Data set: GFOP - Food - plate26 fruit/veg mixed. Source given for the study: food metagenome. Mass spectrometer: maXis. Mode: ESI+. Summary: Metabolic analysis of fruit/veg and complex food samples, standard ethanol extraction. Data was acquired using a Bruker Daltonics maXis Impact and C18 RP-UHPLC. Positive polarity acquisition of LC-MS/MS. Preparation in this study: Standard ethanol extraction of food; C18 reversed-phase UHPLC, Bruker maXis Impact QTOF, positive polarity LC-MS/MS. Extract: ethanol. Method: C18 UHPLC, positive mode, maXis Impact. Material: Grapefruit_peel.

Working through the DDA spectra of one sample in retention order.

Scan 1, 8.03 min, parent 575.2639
strong (>30%): 163.038 [C9H7O3+] 189.053 [C11H9O3+] 243.100 [C15H15O3+] 261.110 [C15H17O4+]
medium (5-30%): 135.115 [C10H15+] 153.126 [C10H17O+] 190.057 201.054 [C12H9O3+] 244.104 262.114
weak (<5%): 93.069 107.085 131.047 154.128 164.042 175.038 177.054 187.036 279.122
-> Ion formula C34H39O8+; adduct and structure open. Another ion of the same compound would help confirm this.

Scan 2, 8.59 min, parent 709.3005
strong (>30%): 203.033 [C11H7O4+]
medium (5-30%): 135.115 [C10H15+] 153.126 [C10H17O+] 204.039 215.033 [C12H7O4+] 216.038 355.154
weak (<5%): 107.082 269.079 337.140 [C21H21O4+]
-> Ion formula C42H45O10+; adduct and structure open. Class: Coumarins and derivatives.
Candidates, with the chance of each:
  Epoxybergamottin, CC(=CCOc1c2ccoc2cc2oc(=O)ccc12)CCC1OC1(C)C as [2M+H]+ (0.25)
  Lansiumarin C, C=C(C)C(O)CCC(C)=CCOc1c2occc2cc2ccc(=O)oc12 as [2M+H]+ (0.13)
  C=C(C)C(CCC(C)=CCOc1c2ccoc2cc2oc(=O)ccc12)OC(C)(C)C(O)CCC(C)=CCOc1c2ccoc2cc2oc(=O)ccc12 as [M+H]+ (0.10)
  CC(=CCOc1c2c(cc3occc13)OC1(C=C2)OC(CCC(C)=CCOc2c3ccoc3cc3oc(=O)ccc23)C(C)(C)O1)CCC1OC1(C)C as [M+H]+ (0.06)
  CC(=CCOc1c2occc2cc2ccc(=O)oc12)CCC1OC1(C)C as [2M+H]+ (0.06)
  something else (0.40)

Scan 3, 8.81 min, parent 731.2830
strong (>30%): 377.135 578.154 579.159 731.283 [C42H44NaO10+ precursor]
medium (5-30%): 196.012 225.013 [C11H6NaO4+] 240.000 376.126 378.139 395.144 529.255 530.265 531.265 580.163 603.532
weak (<5%): 176.117 192.116 197.018 [C10H6NaO3+] 203.031 214.022 215.026 241.007 [C11H6NaO5+] 291.060 349.136 [C20H22NaO4+] 350.148 379.142 394.139 604.531
-> Ion formula C42H44NaO10+; adduct and structure open. Another ion of the same compound would help confirm this.
